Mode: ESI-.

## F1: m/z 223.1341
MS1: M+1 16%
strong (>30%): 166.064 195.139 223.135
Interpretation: C13H19O3-; most likely C13H20O3 as [M-H]-. No structure assigned. Eluted at 5.6 min. Energy setting: 30.
Peak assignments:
223.135 C13H19O3- precursor
195.139 C12H19O2-
166.064 C9H10O3-•

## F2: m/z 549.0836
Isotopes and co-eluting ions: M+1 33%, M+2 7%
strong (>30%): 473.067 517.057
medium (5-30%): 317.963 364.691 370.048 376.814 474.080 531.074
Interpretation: C31H17O10-; most likely C31H18O10 as [M-H]-. No structure assigned. Eluted at 5.1 min. Energy setting: 30.

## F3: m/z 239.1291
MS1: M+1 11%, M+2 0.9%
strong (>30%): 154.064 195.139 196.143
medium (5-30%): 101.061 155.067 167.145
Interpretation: C13H19O4-; most likely C13H20O4 as [M-H]-. No structure assigned. Eluted at 5.2 min. Energy setting: 30.
Ranked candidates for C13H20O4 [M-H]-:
CC(C)CC(=O)C1=C(O)C(CC(C)C)OC1=O 0.07
CC(C)(C)C(=O)C1(O)OC(=O)C=C1C(C)(C)C (in silico) 0.07
none of these 0.86
Peak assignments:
195.139 C12H19O2-
167.145 C11H19O-
154.064 C8H10O3-•
101.061 C5H9O2-

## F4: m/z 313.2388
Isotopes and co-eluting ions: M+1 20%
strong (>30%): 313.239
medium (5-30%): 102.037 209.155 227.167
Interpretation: Composition C18H33O4-; not identified further. Eluted at 4.9 min. Energy setting: 30.
Peak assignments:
313.239 C18H33O4- precursor
227.167 C13H23O3-
209.155 C13H21O2-

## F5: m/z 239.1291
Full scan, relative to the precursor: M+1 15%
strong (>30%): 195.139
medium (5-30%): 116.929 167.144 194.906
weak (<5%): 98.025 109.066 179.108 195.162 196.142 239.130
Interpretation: C13H19O4-; most likely C13H20O4 as [M-H]-. No structure assigned. Eluted at 4.2 min. Energy setting: 30.
Ranked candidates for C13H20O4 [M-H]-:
CC(C)CC(=O)C1=C(O)C(CC(C)C)OC1=O 0.07
2-heptyl-4-methylidene-5-oxooxolane-3-carboxylic acid, C=C1C(=O)OC(CCCCCCC)C1C(=O)O 0.03
none of these 0.90
Peak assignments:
239.130 C13H19O4- precursor
195.139 C12H19O2-
179.108 C11H15O2-
167.144 C11H19O-

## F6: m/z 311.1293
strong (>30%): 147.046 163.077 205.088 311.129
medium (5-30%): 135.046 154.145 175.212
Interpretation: C19H19O4-; most likely C19H20O4 as [M-H]-. No structure assigned. Eluted at 5.4 min. Energy setting: 30.
Ranked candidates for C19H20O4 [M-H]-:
Tetrahydrobisdemethoxydiferuloylmethane, O=C(CCc1ccc(O)cc1)CC(=O)CCc1ccc(O)cc1 0.09
7-(3,4-dihydroxyphenyl)-1-(4-hydroxyphenyl)hept-5-en-3-one, O=C(CC=CCc1ccc(O)c(O)c1)CCc1ccc(O)cc1 0.04
none of these 0.87
Peak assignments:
311.129 C19H19O4- precursor
205.088 C12H13O3-
163.077 C10H11O2-
147.046 C9H7O2-
135.046 C8H7O2-

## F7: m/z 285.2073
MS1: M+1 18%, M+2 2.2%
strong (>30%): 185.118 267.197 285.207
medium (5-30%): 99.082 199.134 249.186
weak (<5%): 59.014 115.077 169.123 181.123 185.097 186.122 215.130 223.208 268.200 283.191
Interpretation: C16H29O4-; most likely C16H30O4 as [M-H]-. No structure assigned. Eluted at 4.9 min. Energy setting: 30.
Ranked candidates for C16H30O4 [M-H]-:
CCCCC1OC1C(O)CCCCCCCCC(=O)O (in silico) 0.10
none of these 0.90
Peak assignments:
285.207 C16H29O4- precursor
267.197 C16H27O3-
249.186 C16H25O2-
215.130 C11H19O4-
199.134 C11H19O3-
185.118 C10H17O3-
169.123 C10H17O2-
99.082 C6H11O-

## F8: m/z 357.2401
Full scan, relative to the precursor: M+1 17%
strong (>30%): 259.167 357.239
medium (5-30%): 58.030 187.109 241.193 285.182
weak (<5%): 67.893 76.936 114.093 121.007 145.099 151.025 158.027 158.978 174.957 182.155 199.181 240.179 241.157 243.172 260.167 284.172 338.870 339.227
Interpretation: C18H33N2O5-; most likely C18H34N2O5 as [M-H]-. No structure assigned. Eluted at 4.0 min. Energy setting: 30.
Peak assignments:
357.239 C18H33N2O5- precursor
285.182 C14H25N2O4-
259.167 C12H23N2O4-
243.172 C12H23N2O3-
241.193 C13H25N2O2-
241.157 C12H21N2O3-
187.109 C8H15N2O3-
182.155 C11H20NO-
145.099 C6H13N2O2-
114.093 C6H12NO-
58.030 C2H4NO-

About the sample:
Species: Chryseobacterium timonianum
Instrument: Thermo Orbitrap Exploris 120
Material: sterilized milk culture
Group: psychrophile
Treatment: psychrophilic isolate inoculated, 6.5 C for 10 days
Strain: isolate G5
Method: negative ion mode
This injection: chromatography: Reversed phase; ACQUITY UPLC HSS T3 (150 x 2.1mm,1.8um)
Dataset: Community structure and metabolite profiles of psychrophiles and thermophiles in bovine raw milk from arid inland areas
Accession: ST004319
